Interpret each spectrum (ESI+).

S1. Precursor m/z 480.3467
TOP [> 50 %]: 480.348 [C31H46NO3+ precursor]. HIGH [15–50 %]: 148.112 [C10H14N+],273.221 [C19H29O+],420.327 [C29H42NO+]. MID [4–15 %]: 146.096 [C10H12N+],161.132 [C12H17+],255.210 [C19H27+]. LOW [≤ 4 %]: 67.912,283.208,450.332.
ID: Best ion formula, uncertain: C31H46NO3+. RT 12.1 min.
Structure candidates for C31H45NO3 [M+H]+, most likely first: C=C(C)C1CCC2(C)C(C(=O)C=C3C4CC(C)(C(=O)OC)CCC4(C)CCC32C)C1(C)CCC#N, p=0.20 | CC(=O)OC1CCC2(C)C(CC=C3C2CCC2(C)C3CCC2C(C)C(O)Cc2ccncc2C)C1, p=0.03 | C=C(C=O)C1CCC2(C)C(CC=C3C4C(C)C(C)CCC4(C(=O)OC)CCC32C)C1(C)CCC#N, p=0.03 | not listed, p=0.74

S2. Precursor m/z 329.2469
TOP [> 50 %]: 329.247 [C22H33O2+ precursor]. HIGH [15–50 %]: 255.210 [C19H27+]. MID [4–15 %]: 121.101 [C9H13+],135.117 [C10H15+],147.117 [C11H15+],161.132 [C12H17+],311.236 [C22H31O+]. LOW [≤ 4 %]: 175.148 [C13H19+],219.138 [C14H19O2+],233.153 [C15H21O2+].
ID: The ion is C22H33O2+. Likely class: Steroids and steroid derivatives. RT 12.2 min.

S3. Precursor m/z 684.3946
TOP [> 50 %]: 85.029 [C4H5O2+],205.070 [C8H13O6+],317.247 [C21H33O2+]. HIGH [15–50 %]: 71.050 [C4H7O+],109.029 [C6H5O2+],127.039 [C6H7O3+],129.055 [C6H9O3+],187.060 [C8H11O5+],299.236 [C21H31O+],315.106 [C14H19O8+].
ID: C35H58NO12+; most likely C35H54O12 as [M+NH4]+. No structure assigned. Likely class: Steroids and steroid derivatives. RT 12.2 min.
Structure candidates for C35H54O12 [M+NH4]+, most likely first: CC(=O)OCC1OC(OC2CCC3(C)C(CCC4C5CC=C(C(C)=O)C5(C)CCC43)C2)C(OC2OC(C)C(O)C(O)C2O)C(O)C1O (in silico), p=0.19 | not listed, p=0.81

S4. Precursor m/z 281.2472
TOP [> 50 %]: 69.070 [C5H9+],83.086 [C6H11+],97.101 [C7H13+],245.226 [C18H29+],263.236 [C18H31O+],281.249 [C18H33O2+ precursor]. HIGH [15–50 %]: 57.070 [C4H9+],81.070 [C6H9+],95.086 [C7H11+],111.117 [C8H15+].
ID: FA 18:2, C18H32O2, [M+H]+ (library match). The chain is known only by its carbons and double bonds. Class: fatty acid. RT 12.2 min.

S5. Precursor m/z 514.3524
TOP [> 50 %]: 273.221 [C19H29O+]. HIGH [15–50 %]: 514.347 [C31H48NO5+ precursor]. MID [4–15 %]: 161.132 [C12H17+],255.210 [C19H27+],454.329. LOW [≤ 4 %]: 68.904,138.091,182.117,256.214,316.235.
ID: The ion is C31H48NO5+. Likely class: Steroids and steroid derivatives. RT 12.3 min.

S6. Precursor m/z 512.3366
TOP [> 50 %]: 452.316 [C29H42NO3+],512.337 [C31H46NO5+ precursor]. HIGH [15–50 %]: 138.091 [C8H12NO+],255.210 [C19H27+],315.231 [C21H31O2+]. MID [4–15 %]: 136.075 [C8H10NO+],161.132 [C12H17+],273.221 [C19H29O+]. LOW [≤ 4 %]: 145.101,147.116.
ID: Best ion formula, uncertain: C31H46NO5+. RT 12.3 min.

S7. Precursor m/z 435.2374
TOP [> 50 %]: 235.169 [C15H23O2+]. HIGH [15–50 %]: 147.044 [C9H7O2+],253.179 [C15H25O3+],271.190 [C15H27O4+]. MID [4–15 %]: 93.070 [C7H9+],121.101 [C9H13+],137.096 [C9H13O+],165.054 [C9H9O3+],199.148 [C15H19+],217.158 [C15H21O+].
ID: The ion is C24H35O7+. RT 12.4 min.

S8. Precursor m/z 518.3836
TOP [> 50 %]: 273.221 [C19H29O+],458.362 [C29H48NO3+]. HIGH [15–50 %]: 518.384 [C31H52NO5+ precursor]. MID [4–15 %]: 112.112 [C7H14N+],161.132 [C12H17+],186.148 [C10H20NO2+],255.210 [C19H27+]. LOW [≤ 4 %]: 113.096,130.122,500.388.
ID: The ion is C31H52NO5+. Likely class: Steroids and steroid derivatives. RT 12.5 min.

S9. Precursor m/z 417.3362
TOP [> 50 %]: 273.221 [C19H29O+],417.335 [C27H45O3+ precursor]. HIGH [15–50 %]: 125.096 [C8H13O+]. MID [4–15 %]: 109.101 [C8H13+],161.132 [C12H17+],215.179 [C16H23+],233.190 [C16H25O+],255.210 [C19H27+],399.325 [C27H43O2+]. LOW [≤ 4 %]: 127.111 [C8H15O+].
ID: The ion is C27H45O3+. RT 12.5 min.

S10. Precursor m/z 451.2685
TOP [> 50 %]: 163.039 [C9H7O3+]. HIGH [15–50 %]: 97.101 [C7H13+],181.049 [C9H9O4+],217.195 [C16H25+],235.205 [C16H27O+],253.216 [C16H29O2+],271.226 [C16H31O3+]. MID [4–15 %]: 69.070 [C5H9+],83.086 [C6H11+],111.117 [C8H15+].
ID: C25H39O7+; most likely C25H38O7 as [M+H]+. No structure assigned. RT 12.5 min.
Structure candidates for C25H38O7 [M+H]+, most likely first: O=C(O)CCCCCCCCC(CCCCCCO)OC(=O)C=Cc1ccc(O)c(O)c1 (in silico), p=0.11 | not listed, p=0.89

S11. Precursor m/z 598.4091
TOP [> 50 %]: 598.409 [C36H56NO6+ precursor]. HIGH [15–50 %]: 138.091 [C8H12NO+],255.210 [C19H27+],580.398 [C36H54NO5+]. MID [4–15 %]: 136.075 [C8H10NO+],161.132 [C12H17+],443.316 [C28H43O4+]. LOW [≤ 4 %]: 67.910,145.101 [C11H13+],147.116 [C11H15+].
ID: The ion is C36H56NO6+. Likely class: Steroids and steroid derivatives. RT 12.5 min.

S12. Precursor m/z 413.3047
TOP [> 50 %]: 413.304 [C27H41O3+ precursor]. HIGH [15–50 %]: 97.065 [C6H9O+],125.096 [C8H13O+]. MID [4–15 %]: 109.065 [C7H9O+],173.132 [C13H17+],269.189 [C19H25O+],395.294 [C27H39O2+]. LOW [≤ 4 %]: 67.934,69.070 [C5H9+],271.204.
ID: The ion is C27H41O3+. Likely class: Steroids and steroid derivatives. RT 12.6 min.

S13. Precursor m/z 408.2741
TOP [> 50 %]: 291.195 [C18H27O3+],408.275 [C23H38NO5+ precursor]. HIGH [15–50 %]: 100.076 [C5H10NO+],273.185 [C18H25O2+],390.264 [C23H36NO4+]. MID [4–15 %]: 112.076 [C6H10NO+],137.096 [C9H13O+],173.117 [C9H17O3+],210.149 [C12H20NO2+],325.107.
ID: The ion is C23H38NO5+. RT 12.6 min.

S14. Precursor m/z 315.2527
TOP [> 50 %]: 279.231 [C18H31O2+],297.242 [C18H33O3+]. HIGH [15–50 %]: 261.221 [C18H29O+]. MID [4–15 %]: 67.055 [C5H7+],81.070 [C6H9+],95.086 [C7H11+],109.101 [C8H13+],121.101 [C9H13+],123.117 [C9H15+],243.210 [C18H27+].
ID: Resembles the [M+H-H2O]+ spectrum of FA 18:2;O3 (m/z 311.2217); the precursor differs by +H4. That gives C18H35O4+. The link is tentative. RT 12.7 min.

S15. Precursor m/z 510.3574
TOP [> 50 %]: 510.357 [C32H48NO4+ precursor]. HIGH [15–50 %]: 178.122 [C11H16NO+],450.336 [C30H44NO2+]. MID [4–15 %]: 255.210 [C19H27+],273.221 [C19H29O+]. LOW [≤ 4 %]: 68.023,80.072,97.908,159.116,161.132 [C12H17+].
ID: The ion is C32H48NO4+. RT 12.7 min.

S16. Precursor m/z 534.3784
TOP [> 50 %]: 273.221 [C19H29O+],474.357 [C29H48NO4+]. HIGH [15–50 %]: 534.378 [C31H52NO6+ precursor]. MID [4–15 %]: 161.132 [C12H17+],255.210 [C19H27+]. LOW [≤ 4 %]: 67.913,100.076,146.117,202.145.
ID: Best ion formula, uncertain: C31H52NO6+. RT 12.8 min.

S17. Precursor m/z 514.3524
TOP [> 50 %]: 182.117 [C10H16NO2+],273.221 [C19H29O+]. HIGH [15–50 %]: 514.354 [C31H48NO5+ precursor]. MID [4–15 %]: 161.132 [C12H17+],255.210 [C19H27+],454.332 [C29H44NO3+]. LOW [≤ 4 %]: 147.116,163.112,496.338.
ID: The ion is C31H48NO5+. Likely class: Steroids and steroid derivatives. RT 13.0 min.

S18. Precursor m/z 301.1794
TOP [> 50 %]: 301.179 [C19H25O3+ precursor]. HIGH [15–50 %]: 255.174 [C18H23O+]. MID [4–15 %]: 109.101 [C8H13+],131.085 [C10H11+],284.177 [C19H24O2+•]. LOW [≤ 4 %]: 89.060,95.086 [C7H11+],143.085 [C11H11+],237.164 [C18H21+],283.170.
ID: The ion is C19H25O3+. RT 13.0 min.

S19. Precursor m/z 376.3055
TOP [> 50 %]: 169.158 [C11H21O+]. HIGH [15–50 %]: 85.065 [C5H9O+],173.117 [C9H17O3+],189.112 [C9H17O4+],277.216 [C18H29O2+],295.226 [C18H31O3+]. MID [4–15 %]: 67.055 [C5H7+],81.070 [C6H9+],123.117 [C9H15+],125.096 [C8H13O+].
ID: C20H42NO5+; most likely C20H38O5 as [M+NH4]+. No structure assigned. Likely class: Fatty Acyls. RT 13.1 min.

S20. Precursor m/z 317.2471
TOP [> 50 %]: 317.247 [C21H33O2+ precursor]. MID [4–15 %]: 281.226 [C21H29+],299.236 [C21H31O+]. LOW [≤ 4 %]: 107.086 [C8H11+],111.081,121.101 [C9H13+],147.117 [C11H15+],161.132 [C12H17+],187.148 [C14H19+],201.163.
ID: Tentative: pregnenolone (C21H32O2, [M+H]+), O=C(C)C1CCC2C3CC=C4CC(O)CCC4(C)C3CCC12C, or a close isomer. (Lipids and lipid-like molecules > Steroids and steroid derivatives). RT 13.2 min.

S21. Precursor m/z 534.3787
TOP [> 50 %]: 273.221 [C19H29O+],474.357 [C29H48NO4+]. HIGH [15–50 %]: 534.379 [C31H52NO6+ precursor]. MID [4–15 %]: 100.076 [C5H10NO+],146.117 [C7H16NO2+],161.132 [C12H17+],255.211 [C19H27+]. LOW [≤ 4 %]: 128.107,129.091,283.240.
ID: Best ion formula, uncertain: C31H52NO6+. RT 13.2 min.

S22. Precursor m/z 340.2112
TOP [> 50 %]: 323.185 [C18H27O5+]. HIGH [15–50 %]: 85.065 [C5H9O+],221.117 [C13H17O3+],287.164 [C18H23O3+],305.174 [C18H25O4+]. MID [4–15 %]: 57.071 [C4H9+],259.169 [C17H23O2+],277.180 [C17H25O3+],291.194. LOW [≤ 4 %]: 153.091.
ID: C18H30NO5+; most likely C18H26O5 as [M+NH4]+. No structure assigned. RT 13.3 min.

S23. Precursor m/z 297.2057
TOP [> 50 %]: 279.195 [C17H27O3+]. HIGH [15–50 %]: 251.200 [C16H27O2+],297.205 [C17H29O4+ precursor]. MID [4–15 %]: 125.060 [C7H9O2+],181.122 [C11H17O2+],195.137 [C12H19O2+],205.195 [C15H25+],233.189 [C16H25O+]. LOW [≤ 4 %]: 215.179,279.229.
ID: The ion is C17H29O4+. RT 13.4 min.

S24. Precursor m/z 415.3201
TOP [> 50 %]: 125.096 [C8H13O+],271.205 [C19H27O+],415.320 [C27H43O3+ precursor]. MID [4–15 %]: 107.086 [C8H11+],109.101 [C8H13+],119.085 [C9H11+],161.132 [C12H17+],231.174 [C16H23O+],397.309 [C27H41O2+]. LOW [≤ 4 %]: 57.034 [C3H5O+].
ID: The ion is C27H43O3+. RT 13.5 min.

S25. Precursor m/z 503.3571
TOP [> 50 %]: 279.231 [C18H31O2+],297.242 [C18H33O3+],449.326 [C27H45O5+],467.336 [C27H47O6+]. HIGH [15–50 %]: 125.096 [C8H13O+],189.112 [C9H17O4+],261.221 [C18H29O+],431.314 [C27H43O4+]. MID [4–15 %]: 97.101 [C7H13+],274.225.
ID: Formula only (level 4): C27H50O8, [M+H]+. RT 13.5 min.

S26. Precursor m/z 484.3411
TOP [> 50 %]: 484.341 [C30H46NO4+ precursor]. HIGH [15–50 %]: 194.117 [C11H16NO2+],273.221 [C19H29O+],466.331 [C30H44NO3+]. MID [4–15 %]: 161.132 [C12H17+],255.210 [C19H27+]. LOW [≤ 4 %]: 67.926,147.117 [C11H15+],159.116,424.324.
ID: Best ion formula, uncertain: C30H46NO4+. Likely class: Steroids and steroid derivatives. RT 13.5 min.

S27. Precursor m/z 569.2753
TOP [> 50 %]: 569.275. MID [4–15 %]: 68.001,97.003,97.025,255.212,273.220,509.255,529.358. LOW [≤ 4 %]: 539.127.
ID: Unknown. RT 13.5 min.

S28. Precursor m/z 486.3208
TOP [> 50 %]: 273.221 [C19H29O+],426.299 [C27H40NO3+]. HIGH [15–50 %]: 486.319 [C29H44NO5+ precursor]. MID [4–15 %]: 124.039 [C6H6NO2+],161.132 [C12H17+],255.210 [C19H27+]. LOW [≤ 4 %]: 147.116,154.086,159.116,389.269.
ID: The ion is C29H44NO5+. Likely class: Steroids and steroid derivatives. RT 13.6 min.

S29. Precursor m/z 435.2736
TOP [> 50 %]: 147.044 [C9H7O2+]. HIGH [15–50 %]: 217.195 [C16H25+],235.205 [C16H27O+],253.216 [C16H29O2+],271.226 [C16H31O3+]. MID [4–15 %]: 69.070 [C5H9+],83.086 [C6H11+],97.101 [C7H13+],111.117 [C8H15+],165.054 [C9H9O3+].
ID: The ion is C25H39O6+. RT 13.6 min.

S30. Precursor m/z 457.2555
TOP [> 50 %]: 457.255 [C25H38NaO6+ precursor]. HIGH [15–50 %]: 293.208 [C16H30NaO3+]. MID [4–15 %]: 187.036 [C9H8NaO3+]. LOW [≤ 4 %]: 161.133 [C12H17+],202.824,273.220,274.224,358.245,397.294,398.313.
ID: The ion is C25H38NaO6+. RT 13.6 min.

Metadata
Organism: Solanum pseudoquina
MS platform: Q Exactive Plus
Preparation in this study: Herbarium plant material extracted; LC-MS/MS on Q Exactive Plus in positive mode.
Sample: method: positive mode, Q Exactive Plus; material: herbarium plant specimen
Data set: RFA Herbarium Solanum samples 2018
Keywords: Solanum, Herbarium
Accession: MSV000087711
